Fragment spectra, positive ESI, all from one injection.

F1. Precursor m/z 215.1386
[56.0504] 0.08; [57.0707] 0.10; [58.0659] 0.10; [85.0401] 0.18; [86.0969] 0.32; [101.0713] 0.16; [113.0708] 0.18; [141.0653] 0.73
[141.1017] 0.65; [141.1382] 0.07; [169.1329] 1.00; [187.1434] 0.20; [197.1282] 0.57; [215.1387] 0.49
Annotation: C10H19N2O3+; most likely C10H18N2O3 as [M+H]+. No structure assigned. Confidence 0.95. Retention time: 6.3 min.
Peak assignments: 56.0504 C3H6N+; 57.0707 C4H9+; 58.0659 C3H8N+; 85.0401 C3H5N2O+; 86.0969 C5H12N+; 101.0713 C4H9N2O+; 113.0708 C5H9N2O+; 141.0653 C6H9N2O2+ (loss of C4H10O); 141.1017 C7H13N2O+ (loss of C3H6O2); 141.1382 C8H17N2+ (loss of C2H2O3); 169.1329 C9H17N2O+ (loss of CH2O2); 187.1434 C9H19N2O2+ (loss of CO); 197.1282 C10H17N2O2+ (loss of H2O); 215.1387 C10H19N2O3+ (precursor)
Possible structures for C10H18N2O3 [M+H]+ (probability): CC(C)CC1NC(=O)C(C(C)O)NC1=O: 16%; 3-butan-2-yl-6-(1-hydroxyethyl)piperazine-2,5-dione, CCC(C)C1NC(=O)C(C(C)O)NC1=O (in silico): 8%; something else: 76%

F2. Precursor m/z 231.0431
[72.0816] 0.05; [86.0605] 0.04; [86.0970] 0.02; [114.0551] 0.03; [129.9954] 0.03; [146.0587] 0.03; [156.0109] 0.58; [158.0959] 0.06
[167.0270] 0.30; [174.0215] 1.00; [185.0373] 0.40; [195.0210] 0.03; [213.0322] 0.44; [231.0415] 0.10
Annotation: C8H11N2O4S+; most likely C8H10N2O4S as [M+H]+. No structure assigned. Likely class: Carboxylic acids and derivatives. Confidence 1.00. Retention time: 7.8 min.
Peak assignments: 156.0109 C6H6NO2S+ (loss of C2H5NO2); 167.0270 C7H7N2OS+ (loss of CH2O2 + H2O); 174.0215 C6H8NO3S+ (loss of C2H3NO); 185.0373 C7H9N2O2S+ (loss of CH2O2); 213.0322 C8H9N2O3S+ (loss of H2O); 231.0415 C8H11N2O4S+ (precursor)
Possible structures for C8H10N2O4S [M+H]+ (probability): CC(O)c1nc(C(=O)NCC(=O)O)cs1 (in silico): 20%; NC1C(=O)N2C(C(=O)O)=C(CO)CSC12: 3%; something else: 77%

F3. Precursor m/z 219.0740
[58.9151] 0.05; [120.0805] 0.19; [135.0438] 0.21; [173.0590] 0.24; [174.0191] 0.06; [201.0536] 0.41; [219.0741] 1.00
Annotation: Unassigned. Retention time: 7.7 min.

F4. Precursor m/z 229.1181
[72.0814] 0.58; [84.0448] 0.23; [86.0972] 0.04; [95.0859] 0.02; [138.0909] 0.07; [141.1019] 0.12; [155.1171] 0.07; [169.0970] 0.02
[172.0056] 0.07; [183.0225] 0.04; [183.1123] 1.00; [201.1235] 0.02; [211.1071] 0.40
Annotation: C10H17N2O4+; most likely C10H16N2O4 as [M+H]+. No structure assigned. Likely class: Carboxylic acids and derivatives. Confidence 0.98. Retention time: 7.6 min.
Peak assignments: 72.0814 C4H10N+; 84.0448 C4H6NO+; 86.0972 C5H12N+; 138.0909 C8H12NO+ (loss of C2H5NO3); 141.1019 C7H13N2O+ (loss of C3H4O3); 155.1171 C8H15N2O+ (loss of C2H2O3); 183.1123 C9H15N2O2+ (loss of CH2O2); 211.1071 C10H15N2O3+ (loss of H2O)
Possible structures for C10H16N2O4 [M+H]+ (probability): 3-(3,6-dioxo-5-propan-2-ylpiperazin-2-yl)propanoic acid, CC(C)C1NC(=O)C(CCC(=O)O)NC1=O: 48%; Pyroglutamylvaline, CC(C)C(NC(=O)C1CCC(=O)N1)C(=O)O: 8%; something else: 44%

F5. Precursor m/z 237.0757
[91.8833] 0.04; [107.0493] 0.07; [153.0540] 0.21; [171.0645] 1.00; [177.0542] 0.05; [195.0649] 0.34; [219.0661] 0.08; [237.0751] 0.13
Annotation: C12H13O5+; most likely C12H12O5 as [M+H]+. No structure assigned. Confidence 0.74. Retention time: 6.6 min.
Peak assignments: 107.0493 C7H7O+; 153.0540 C8H9O3+ (loss of C4H4O2); 171.0645 C8H11O4+ (loss of C4H2O); 177.0542 C10H9O3+ (loss of C2H4O2); 195.0649 C10H11O4+ (loss of C2H2O); 237.0751 C12H13O5+ (precursor)

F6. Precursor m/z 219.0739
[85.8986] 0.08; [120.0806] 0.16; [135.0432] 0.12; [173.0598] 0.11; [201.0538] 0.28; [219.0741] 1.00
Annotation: Unassigned. Retention time: 7.0 min.

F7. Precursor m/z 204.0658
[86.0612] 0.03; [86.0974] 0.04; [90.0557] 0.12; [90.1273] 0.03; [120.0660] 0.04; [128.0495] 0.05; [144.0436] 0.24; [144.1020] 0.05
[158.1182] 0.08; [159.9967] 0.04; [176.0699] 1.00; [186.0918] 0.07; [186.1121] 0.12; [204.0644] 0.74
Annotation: C11H10NO3+; most likely C11H9NO3 as [M+H]+. No structure assigned. Confidence 0.96. Retention time: 6.3 min.
Peak assignments: 128.0495 C9H6N+ (loss of C2H4O3); 144.0436 C9H6NO+ (loss of C2H4O2); 176.0699 C10H10NO2+ (loss of CO); 204.0644 C11H10NO3+ (precursor)

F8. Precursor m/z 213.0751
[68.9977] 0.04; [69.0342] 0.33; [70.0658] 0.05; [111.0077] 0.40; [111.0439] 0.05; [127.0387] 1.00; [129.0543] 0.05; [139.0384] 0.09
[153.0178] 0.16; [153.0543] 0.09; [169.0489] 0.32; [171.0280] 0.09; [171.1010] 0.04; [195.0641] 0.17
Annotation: C10H13O5+; most likely C10H12O5 as [M+H]+. No structure assigned. Confidence 0.98. Retention time: 7.5 min.
Peak assignments: 68.9977 C3HO2+; 69.0342 C4H5O+; 111.0077 C5H3O3+; 111.0439 C6H7O2+; 127.0387 C6H7O3+ (loss of C4H6O2); 129.0543 C6H9O3+ (loss of C4H4O2); 139.0384 C7H7O3+ (loss of C3H6O2); 153.0178 C7H5O4+ (loss of C3H8O); 153.0543 C8H9O3+ (loss of C2H4O2); 169.0489 C8H9O4+ (loss of C2H4O); 171.0280 C7H7O5+ (loss of C3H6); 195.0641 C10H11O4+ (loss of H2O)
Possible structures for C10H12O5 [M+H]+ (probability): CC(O)CC(=O)Cc1cc(O)cc(=O)o1 (in silico): 14%; something else: 86%

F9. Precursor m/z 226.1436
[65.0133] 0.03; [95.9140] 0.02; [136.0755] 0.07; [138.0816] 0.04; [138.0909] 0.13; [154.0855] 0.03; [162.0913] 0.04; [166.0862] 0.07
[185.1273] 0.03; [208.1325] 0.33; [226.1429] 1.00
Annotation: C12H20NO3+; most likely C12H19NO3 as [M+H]+. No structure assigned. Confidence 0.93. Retention time: 7.3 min.
Peak assignments: 136.0755 C8H10NO+ (loss of C4H10O2); 138.0909 C8H12NO+ (loss of C4H8O2); 154.0855 C8H12NO2+ (loss of C4H8O); 162.0913 C10H12NO+ (loss of C2H8O2); 166.0862 C9H12NO2+ (loss of C3H8O); 208.1325 C12H18NO2+ (loss of H2O); 226.1429 C12H20NO3+ (precursor)

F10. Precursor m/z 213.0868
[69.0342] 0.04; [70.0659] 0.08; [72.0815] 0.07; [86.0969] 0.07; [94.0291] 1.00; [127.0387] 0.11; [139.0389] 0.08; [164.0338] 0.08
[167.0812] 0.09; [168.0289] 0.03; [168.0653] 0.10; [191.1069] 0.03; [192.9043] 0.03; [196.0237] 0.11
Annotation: C9H13N2O4+; most likely C9H12N2O4 as [M+H]+. No structure assigned. Confidence 0.78. Retention time: 5.9 min.
Peak assignments: 70.0659 C4H8N+; 72.0815 C4H10N+; 94.0291 C5H4NO+; 127.0387 C6H7O3+ (loss of C3H6N2O); 139.0389 C7H7O3+ (loss of C2H6N2O); 164.0338 C8H6NO3+ (loss of CH7NO); 167.0812 C8H11N2O2+ (loss of CH2O2); 168.0653 C8H10NO3+ (loss of CH3NO)

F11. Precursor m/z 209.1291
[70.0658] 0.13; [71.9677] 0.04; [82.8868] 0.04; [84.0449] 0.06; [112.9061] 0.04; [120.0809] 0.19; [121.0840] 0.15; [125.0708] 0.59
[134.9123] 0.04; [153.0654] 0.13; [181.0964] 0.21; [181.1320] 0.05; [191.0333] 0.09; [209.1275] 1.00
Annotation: Composition C11H17N2O2+; not identified further. Likely class: Carboxylic acids and derivatives. Confidence 0.92. Retention time: 6.0 min.
Peak assignments: 70.0658 C4H8N+; 84.0449 C4H6NO+; 120.0809 C8H10N+ (loss of C3H7NO2); 125.0708 C6H9N2O+ (loss of C5H8O); 153.0654 C7H9N2O2+ (loss of C4H8); 181.0964 C9H13N2O2+ (loss of C2H4); 181.1320 C10H17N2O+ (loss of CO); 209.1275 C11H17N2O2+ (precursor)

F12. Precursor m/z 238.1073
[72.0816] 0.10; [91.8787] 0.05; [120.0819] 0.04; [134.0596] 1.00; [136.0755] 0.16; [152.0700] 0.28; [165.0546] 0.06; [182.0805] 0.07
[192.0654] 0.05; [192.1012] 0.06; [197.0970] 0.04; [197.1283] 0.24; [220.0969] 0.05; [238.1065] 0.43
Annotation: Composition C12H16NO4+; not identified further. Confidence 0.99. Retention time: 5.9 min.
Peak assignments: 72.0816 C4H10N+; 134.0596 C8H8NO+; 136.0755 C8H10NO+; 152.0700 C8H10NO2+ (loss of C4H6O2); 165.0546 C9H9O3+ (loss of C3H7NO); 182.0805 C9H12NO3+ (loss of C3H4O); 192.0654 C10H10NO3+ (loss of C2H6O); 192.1012 C11H14NO2+ (loss of CH2O2); 220.0969 C12H14NO3+ (loss of H2O); 238.1065 C12H16NO4+ (precursor)

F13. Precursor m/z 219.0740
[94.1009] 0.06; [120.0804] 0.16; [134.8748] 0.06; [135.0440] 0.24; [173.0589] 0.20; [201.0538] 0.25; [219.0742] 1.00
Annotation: No confident match or formula. Retention time: 7.6 min.

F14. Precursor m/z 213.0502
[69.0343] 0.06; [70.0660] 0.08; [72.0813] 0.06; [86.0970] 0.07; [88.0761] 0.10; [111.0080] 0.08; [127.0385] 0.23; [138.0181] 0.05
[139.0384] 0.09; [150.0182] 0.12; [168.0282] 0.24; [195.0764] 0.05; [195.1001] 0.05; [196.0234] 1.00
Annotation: C8H9N2O5+; most likely C8H8N2O5 as [M+H]+. No structure assigned. Confidence 0.92. Retention time: 6.3 min.
Peak assignments: 69.0343 C4H5O+; 111.0080 C5H3O3+; 127.0385 C6H7O3+ (loss of C2H2N2O2); 138.0181 C6H4NO3+ (loss of C2H5NO2); 139.0384 C7H7O3+ (loss of CH2N2O2); 150.0182 C7H4NO3+ (loss of CH5NO2); 168.0282 C7H6NO4+ (loss of CH3NO); 196.0234 C8H6NO5+ (loss of NH3)

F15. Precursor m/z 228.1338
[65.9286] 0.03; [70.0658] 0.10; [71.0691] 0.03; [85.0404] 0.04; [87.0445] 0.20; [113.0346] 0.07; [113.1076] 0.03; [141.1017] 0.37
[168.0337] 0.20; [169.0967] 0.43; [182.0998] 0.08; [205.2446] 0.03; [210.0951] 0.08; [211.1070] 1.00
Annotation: C10H18N3O3+; most likely C10H17N3O3 as [M+H]+. No structure assigned. Confidence 0.93. Retention time: 5.7 min.
Peak assignments: 70.0658 C4H8N+; 85.0404 C3H5N2O+; 87.0445 C4H7O2+; 113.0346 C4H5N2O2+; 141.1017 C7H13N2O+ (loss of C3H5NO2); 169.0967 C8H13N2O2+ (loss of C2H5NO); 211.1070 C10H15N2O3+ (loss of NH3)
Possible structures for C10H17N3O3 [M+H]+ (probability): CC(C)CC1NC(=O)C(CC(N)=O)NC1=O: 5%; Cordycedipeptide A, CCC(C)C1NC(=O)C(CC(N)=O)NC1=O: 5%; something else: 90%

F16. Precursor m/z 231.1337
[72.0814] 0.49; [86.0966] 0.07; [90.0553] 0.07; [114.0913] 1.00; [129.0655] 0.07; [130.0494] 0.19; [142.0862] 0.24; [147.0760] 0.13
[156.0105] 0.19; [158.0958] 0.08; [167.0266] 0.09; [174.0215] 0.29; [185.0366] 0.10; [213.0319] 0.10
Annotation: C10H19N2O4+; most likely C10H18N2O4 as [M+H]+. No structure assigned. Likely class: Carboxylic acids and derivatives. Confidence 0.99. Retention time: 6.8 min.
Peak assignments: 72.0814 C4H10N+; 86.0966 C5H12N+; 90.0553 C3H8NO2+; 114.0913 C6H12NO+; 129.0655 C5H9N2O2+; 130.0494 C5H8NO3+; 142.0862 C7H12NO2+ (loss of C3H7NO2); 147.0760 C5H11N2O3+ (loss of C5H8O)

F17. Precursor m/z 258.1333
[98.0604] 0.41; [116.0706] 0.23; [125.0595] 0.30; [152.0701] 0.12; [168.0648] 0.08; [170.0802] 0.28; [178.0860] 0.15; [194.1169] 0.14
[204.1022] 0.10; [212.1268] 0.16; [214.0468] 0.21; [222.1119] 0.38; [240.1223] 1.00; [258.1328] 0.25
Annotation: C12H20NO5+; most likely C12H19NO5 as [M+H]+. No structure assigned. Confidence 0.94. Retention time: 8.1 min.
Peak assignments: 98.0604 C5H8NO+; 116.0706 C5H10NO2+; 125.0595 C7H9O2+; 152.0701 C8H10NO2+; 168.0648 C8H10NO3+ (loss of C4H10O2); 170.0802 C8H12NO3+ (loss of C4H8O2); 178.0860 C10H12NO2+ (loss of C2H8O3); 194.1169 C11H16NO2+ (loss of CH2O2 + H2O); 204.1022 C12H14NO2+ (loss of 3 H2O); 212.1268 C11H18NO3+ (loss of CH2O2); 222.1119 C12H16NO3+ (loss of 2 H2O); 240.1223 C12H18NO4+ (loss of H2O); 258.1328 C12H20NO5+ (precursor)

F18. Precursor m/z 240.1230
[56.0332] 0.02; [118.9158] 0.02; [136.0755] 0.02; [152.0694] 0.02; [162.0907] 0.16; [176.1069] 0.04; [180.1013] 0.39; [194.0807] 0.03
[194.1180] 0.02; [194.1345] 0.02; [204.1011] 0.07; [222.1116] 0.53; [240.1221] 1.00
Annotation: C12H18NO4+; most likely C12H17NO4 as [M+H]+. No structure assigned. Confidence 0.96. Retention time: 6.1 min.
Peak assignments: 136.0755 C8H10NO+; 162.0907 C10H12NO+ (loss of C2H6O3); 176.1069 C11H14NO+ (loss of CH2O2 + H2O); 180.1013 C10H14NO2+ (loss of C2H4O2); 194.0807 C10H12NO3+ (loss of C2H6O); 194.1180 C11H16NO2+ (loss of CH2O2); 204.1011 C12H14NO2+ (loss of 2 H2O); 222.1116 C12H16NO3+ (loss of H2O); 240.1221 C12H18NO4+ (precursor)

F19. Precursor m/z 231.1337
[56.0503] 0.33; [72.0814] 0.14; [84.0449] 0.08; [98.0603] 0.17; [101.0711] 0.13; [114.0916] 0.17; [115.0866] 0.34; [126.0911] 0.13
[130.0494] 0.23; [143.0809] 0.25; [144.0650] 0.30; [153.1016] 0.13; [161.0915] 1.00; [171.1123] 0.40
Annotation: C10H19N2O4+; most likely C10H18N2O4 as [M+H]+. No structure assigned. Likely class: Carboxylic acids and derivatives. Confidence 0.99. Retention time: 6.2 min.
Peak assignments: 56.0503 C3H6N+; 72.0814 C4H10N+; 84.0449 C4H6NO+; 98.0603 C5H8NO+; 101.0711 C4H9N2O+; 114.0916 C6H12NO+; 115.0866 C5H11N2O+; 126.0911 C7H12NO+; 130.0494 C5H8NO3+; 143.0809 C6H11N2O2+ (loss of C4H8O2); 144.0650 C6H10NO3+ (loss of C4H9NO); 153.1016 C8H13N2O+ (loss of C2H6O3); 161.0915 C6H13N2O3+ (loss of C4H6O); 171.1123 C8H15N2O2+ (loss of C2H4O2)

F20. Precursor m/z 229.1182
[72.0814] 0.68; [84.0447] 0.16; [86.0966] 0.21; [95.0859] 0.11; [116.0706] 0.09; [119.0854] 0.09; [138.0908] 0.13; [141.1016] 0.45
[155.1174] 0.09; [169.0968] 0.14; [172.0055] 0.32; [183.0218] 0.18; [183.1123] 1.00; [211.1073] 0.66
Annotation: C10H17N2O4+; most likely C10H16N2O4 as [M+H]+. No structure assigned. Likely class: Carboxylic acids and derivatives. Confidence 0.96. Retention time: 6.5 min.
Peak assignments: 72.0814 C4H10N+; 84.0447 C4H6NO+; 86.0966 C5H12N+; 95.0859 C7H11+; 116.0706 C5H10NO2+; 119.0854 C9H11+; 138.0908 C8H12NO+ (loss of C2H5NO3); 141.1016 C7H13N2O+ (loss of C3H4O3); 155.1174 C8H15N2O+ (loss of C2H2O3); 169.0968 C8H13N2O2+ (loss of C2H4O2); 183.1123 C9H15N2O2+ (loss of CH2O2); 211.1073 C10H15N2O3+ (loss of H2O)
Possible structures for C10H16N2O4 [M+H]+ (probability): 3-(3,6-dioxo-5-propan-2-ylpiperazin-2-yl)propanoic acid, CC(C)C1NC(=O)C(CCC(=O)O)NC1=O: 48%; Pyroglutamylvaline, CC(C)C(NC(=O)C1CCC(=O)N1)C(=O)O: 8%; something else: 44%

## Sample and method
Source: Streptomyces coelicolor
Instrument: Diones UltiMate 3000
Preparation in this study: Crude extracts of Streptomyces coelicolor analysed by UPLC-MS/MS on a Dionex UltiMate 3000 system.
Title: Streptomyces data August 2019
